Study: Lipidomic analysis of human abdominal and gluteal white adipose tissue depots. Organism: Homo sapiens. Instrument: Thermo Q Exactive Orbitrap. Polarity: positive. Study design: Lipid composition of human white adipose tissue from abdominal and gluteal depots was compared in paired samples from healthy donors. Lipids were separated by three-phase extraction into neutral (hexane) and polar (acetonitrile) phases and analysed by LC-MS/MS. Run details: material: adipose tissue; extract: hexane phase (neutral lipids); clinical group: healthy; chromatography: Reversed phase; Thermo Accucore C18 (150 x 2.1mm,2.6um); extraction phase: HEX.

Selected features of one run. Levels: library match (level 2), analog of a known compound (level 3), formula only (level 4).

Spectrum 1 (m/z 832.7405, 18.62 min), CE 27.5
573.489:57.1 = C37H65O4+; 561.489:82.0 = C36H65O4+; 535.473:100.0 = C34H63O4+; 135.117:33.6; 123.117:46.6; 121.102:37.1; 111.117:25.5 = C8H15+; 109.102:60.6 = C8H13+; 97.102:47.3 = C7H13+; 95.086:92.0 = C7H11+; 83.086:51.6 = C6H11+; 81.071:83.0 = C6H9+; 69.071:42.7 = C5H9+; 67.055:49.4 = C5H7+
Interpretation: triacylglycerol; TG 49:3; C52H94O6; [M+NH4]+.

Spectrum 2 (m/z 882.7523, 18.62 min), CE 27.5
561.489:65.0 = C36H65O4+; 135.117:52.6; 121.102:64.2; 119.086:34.0 = C9H11+; 109.102:57.5 = C8H13+; 107.086:33.1 = C8H11+; 97.102:41.4 = C7H13+; 95.086:100.0 = C7H11+; 93.071:36.3 = C7H9+; 91.055:33.2 = C7H7+; 83.086:51.1 = C6H11+; 81.071:96.2 = C6H9+; 69.071:47.4 = C5H9+; 67.055:63.3 = C5H7+
Interpretation: Level 3: TG 53:6 | C56H96O6 | [M+NH4]+.

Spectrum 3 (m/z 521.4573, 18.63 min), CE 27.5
521.458:43.1 = C33H61O4+ (precursor); 135.117:33.5; 123.117:28.4; 121.102:42.0; 109.102:72.2 = C8H13+; 97.102:44.8 = C7H13+; 95.086:100.0 = C7H11+; 85.102:44.6 = C6H13+; 83.086:67.5 = C6H11+; 81.071:69.8 = C6H9+; 71.086:65.0 = C5H11+; 69.071:55.2 = C5H9+; 67.055:43.4 = C5H7+; 57.071:79.5 = C4H9+
Interpretation: Composition C33H61O4+; not identified further. (p = 0.99)

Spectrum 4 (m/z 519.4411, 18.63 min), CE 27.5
519.442:38.8 = C33H59O4+ (precursor); 135.117:24.4; 123.117:25.4; 121.102:40.5; 109.102:60.0 = C8H13+; 97.102:34.9 = C7H13+; 95.086:100.0 = C7H11+; 85.102:22.7 = C6H13+; 83.086:54.6 = C6H11+; 81.071:84.4 = C6H9+; 71.086:28.8 = C5H11+; 69.071:38.0 = C5H9+; 67.055:51.4 = C5H7+; 57.071:40.2 = C4H9+
Interpretation: C33H59O4+; most likely C33H60O5 as [M+H-H2O]+. No structure assigned. Class: Glycerolipids. (p = 0.92)

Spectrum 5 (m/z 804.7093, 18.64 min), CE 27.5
549.489:54.3 = C35H65O4+; 135.117:32.7; 123.117:36.9; 121.102:41.7; 109.102:62.6 = C8H13+; 97.102:41.6 = C7H13+; 95.086:100.0 = C7H11+; 85.102:31.9 = C6H13+; 83.086:57.1 = C6H11+; 81.071:85.7 = C6H9+; 71.086:51.2 = C5H11+; 69.071:41.0 = C5H9+; 67.055:47.4 = C5H7+; 57.071:44.0 = C4H9+
Interpretation: triacylglycerol; TG 47:3; C50H90O6; [M+NH4]+. Only the total of carbons and double bonds is known.

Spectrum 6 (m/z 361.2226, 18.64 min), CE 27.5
245.139:6.2; 185.081:42.9 = C9H13O4+; 157.014:7.3 = C6H5O5+; 129.019:100.0 = C5H5O4+
Interpretation: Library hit: Tributyl citrate; C18H32O7; [M+H]+; C(C)CCOC(=O)C(O)(CC(=O)OCCCC)CC(=O)OCCCC.

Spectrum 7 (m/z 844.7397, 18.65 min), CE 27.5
599.505:39.9 = C39H67O4+; 573.489:29.7 = C37H65O4+; 547.474:100.0 = C35H63O4+; 545.458:25.8 = C35H61O4+; 135.117:26.8; 123.117:27.9; 121.102:33.0; 109.102:47.9 = C8H13+; 97.102:24.9 = C7H13+; 95.086:70.6 = C7H11+; 83.086:31.6 = C6H11+; 81.071:64.6 = C6H9+; 69.071:25.5 = C5H9+; 67.055:39.1 = C5H7+
Interpretation: Lipid: TG 50:4 (C53H94O6, [M+NH4]+).

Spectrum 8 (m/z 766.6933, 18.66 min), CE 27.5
549.489:41.7 = C35H65O4+; 523.473:34.4 = C33H63O4+; 521.458:77.8 = C33H61O4+; 493.426:100.0 = C31H57O4+; 467.411:51.3 = C29H55O4+; 109.102:61.3 = C8H13+; 97.102:37.1 = C7H13+; 95.086:93.9 = C7H11+; 85.102:47.7 = C6H13+; 83.086:53.6 = C6H11+; 81.071:62.6 = C6H9+; 71.086:64.0 = C5H11+; 69.071:35.2 = C5H9+; 57.071:73.0 = C4H9+
Interpretation: triacylglycerol; TG 44:1; C47H88O6; [M+NH4]+.

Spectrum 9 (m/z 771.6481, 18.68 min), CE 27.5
771.649:100.0 = C47H88NaO6+ (precursor); 549.490:7.1; 543.440:10.1 = C33H60NaO4+; 521.458:10.8; 515.409:13.3 = C31H56NaO4+; 493.426:13.8; 467.411:6.5; 109.102:8.0 = C8H13+; 95.086:11.7 = C7H11+; 85.102:6.0 = C6H13+; 83.086:6.2 = C6H11+; 81.071:8.4 = C6H9+; 71.086:8.2 = C5H11+; 57.071:8.4 = C4H9+
Interpretation: C47H88NaO6+; most likely C47H88O6 as [M+Na]+. No structure assigned. Class: Glycerolipids. (p = 0.93)

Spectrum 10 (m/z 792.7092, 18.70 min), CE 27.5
577.521:40.4 = C37H69O4+; 575.505:41.6 = C37H67O4+; 547.474:37.6 = C35H63O4+; 519.442:100.0 = C33H59O4+; 495.442:69.0 = C31H59O4+; 493.426:49.8 = C31H57O4+; 109.102:63.3 = C8H13+; 97.102:36.8 = C7H13+; 95.086:92.4 = C7H11+; 83.086:56.7 = C6H11+; 81.071:74.9 = C6H9+; 71.086:51.8 = C5H11+; 67.055:37.2 = C5H7+; 57.071:50.6 = C4H9+
Interpretation: Level 3: TG 46:2 | C49H90O6 | [M+NH4]+.

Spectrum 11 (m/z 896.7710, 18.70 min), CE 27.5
601.520:32.2 = C39H69O4+; 599.505:100.0 = C39H67O4+; 597.489:29.5 = C39H65O4+; 263.237:24.8; 135.117:33.3; 123.117:31.3; 121.102:43.8; 109.102:48.9 = C8H13+; 107.086:26.8 = C8H11+; 95.086:83.1 = C7H11+; 93.070:29.3 = C7H9+; 83.086:28.8 = C6H11+; 81.071:82.6 = C6H9+; 67.055:53.5 = C5H7+
Interpretation: [M+NH4]+ of TG 54:6, C57H98O6 (rule-based lipid annotation). Sum composition; the individual chains are not resolved.

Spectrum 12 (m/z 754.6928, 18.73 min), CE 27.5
537.489:83.3 = C34H65O4+; 509.458:90.8 = C32H61O4+; 495.442:73.4 = C31H59O4+; 481.426:77.5 = C30H57O4+; 123.117:38.8; 109.102:71.6 = C8H13+; 97.102:40.0 = C7H13+; 95.086:100.0 = C7H11+; 85.102:49.7 = C6H13+; 83.086:44.6 = C6H11+; 81.071:57.0 = C6H9+; 71.086:70.0 = C5H11+; 69.071:35.0 = C5H9+; 57.071:74.8 = C4H9+
Interpretation: Lipid: TG 43:0 (C46H88O6, [M+NH4]+).

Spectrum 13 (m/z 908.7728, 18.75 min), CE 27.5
587.505:40.8 = C38H67O4+; 135.117:39.6; 133.102:36.7 = C10H13+; 131.086:33.8 = C10H11+; 121.102:55.5; 119.086:40.0 = C9H11+; 109.102:57.8 = C8H13+; 95.086:99.1 = C7H11+; 93.071:36.2 = C7H9+; 91.055:35.0 = C7H7+; 83.086:43.2 = C6H11+; 81.071:100.0 = C6H9+; 69.071:39.4 = C5H9+; 67.055:73.1 = C5H7+
Interpretation: triacylglycerol; TG 55:7; C58H98O6; [M+NH4]+.

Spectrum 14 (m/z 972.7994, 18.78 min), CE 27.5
651.536:43.1 = C43H71O4+; 203.180:41.8 = C15H23+; 135.117:44.7; 133.102:50.6 = C10H13+; 131.086:44.2 = C10H11+; 121.102:58.4; 119.086:53.0 = C9H11+; 109.102:50.0 = C8H13+; 107.086:41.6 = C8H11+; 105.070:55.2 = C8H9+; 95.086:94.4 = C7H11+; 93.071:56.4 = C7H9+; 91.055:70.5 = C7H7+; 81.071:100.0 = C6H9+
Interpretation: Best ion formula, uncertain: C63H106NO6+.

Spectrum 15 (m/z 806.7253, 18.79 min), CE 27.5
561.489:37.3 = C36H65O4+; 535.474:45.5 = C34H63O4+; 509.458:50.5 = C32H61O4+; 507.442:59.6 = C32H59O4+; 123.117:38.7; 109.102:65.9 = C8H13+; 97.102:49.4 = C7H13+; 95.086:100.0 = C7H11+; 83.086:55.9 = C6H11+; 81.071:78.0 = C6H9+; 71.086:41.8 = C5H11+; 69.071:44.4 = C5H9+; 67.055:39.7 = C5H7+; 57.071:47.1 = C4H9+
Interpretation: triacylglycerol; TG 47:2; C50H92O6; [M+NH4]+.

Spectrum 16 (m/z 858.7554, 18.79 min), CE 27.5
599.505:27.7 = C39H67O4+; 587.505:21.6 = C38H67O4+; 573.489:25.0 = C37H65O4+; 561.489:100.0 = C36H65O4+; 135.117:21.6; 123.117:26.9; 121.102:25.3; 109.102:38.9 = C8H13+; 97.102:25.5 = C7H13+; 95.086:64.8 = C7H11+; 83.086:29.6 = C6H11+; 81.071:63.4 = C6H9+; 69.071:24.9 = C5H9+; 67.055:37.1 = C5H7+
Interpretation: [M+NH4]+ of TG 51:4, C54H96O6 (rule-based lipid annotation).

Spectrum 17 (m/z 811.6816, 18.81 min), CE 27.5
811.680:100.0 = C50H92NaO6+ (precursor); 611.502:5.7 = C38H68NaO4+; 583.471:5.8 = C36H64NaO4+; 557.456:5.8 = C34H62NaO4+; 535.474:7.3; 529.424:8.0 = C32H58NaO4+; 509.458:6.8; 507.442:6.8; 109.102:7.8 = C8H13+; 95.086:12.7 = C7H11+; 83.086:7.3 = C6H11+; 81.071:10.4 = C6H9+; 71.086:5.8 = C5H11+; 57.071:5.9 = C4H9+
Interpretation: Best ion formula, uncertain: C50H92NaO6+.

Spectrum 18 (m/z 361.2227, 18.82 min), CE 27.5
245.139:6.3; 185.081:39.6 = C9H13O4+; 157.014:5.7 = C6H5O5+; 129.019:100.0 = C5H5O4+
Interpretation: Putatively Tributyl citrate (C18H32O7, [M+H]+): C(=O)(CC(O)(CC(=O)OCCCC)C(=O)OCCCC)OCCCC

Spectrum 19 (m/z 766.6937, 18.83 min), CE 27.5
551.505:36.4 = C35H67O4+; 523.474:20.0 = C33H63O4+; 521.458:36.0 = C33H61O4+; 493.427:100.0 = C31H57O4+; 467.411:22.5 = C29H55O4+; 109.102:40.4 = C8H13+; 97.102:29.3 = C7H13+; 95.086:63.2 = C7H11+; 85.102:31.6 = C6H13+; 83.086:40.2 = C6H11+; 81.071:42.9 = C6H9+; 71.086:47.1 = C5H11+; 69.071:21.5 = C5H9+; 57.071:48.1 = C4H9+
Interpretation: Lipid: TG 44:1 (C47H88O6, [M+NH4]+).

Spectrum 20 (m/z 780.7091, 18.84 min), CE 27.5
537.489:46.8 = C34H65O4+; 535.473:35.7 = C34H63O4+; 521.458:66.0 = C33H61O4+; 509.458:38.2 = C32H61O4+; 507.442:50.6 = C32H59O4+; 481.426:53.8 = C30H57O4+; 109.102:67.1 = C8H13+; 97.102:46.8 = C7H13+; 95.086:100.0 = C7H11+; 83.086:58.0 = C6H11+; 81.071:65.4 = C6H9+; 71.086:49.3 = C5H11+; 69.071:45.1 = C5H9+; 57.071:57.7 = C4H9+
Interpretation: Level 3: TG 45:1 | C48H90O6 | [M+NH4]+. Sum composition; the individual chains are not resolved.
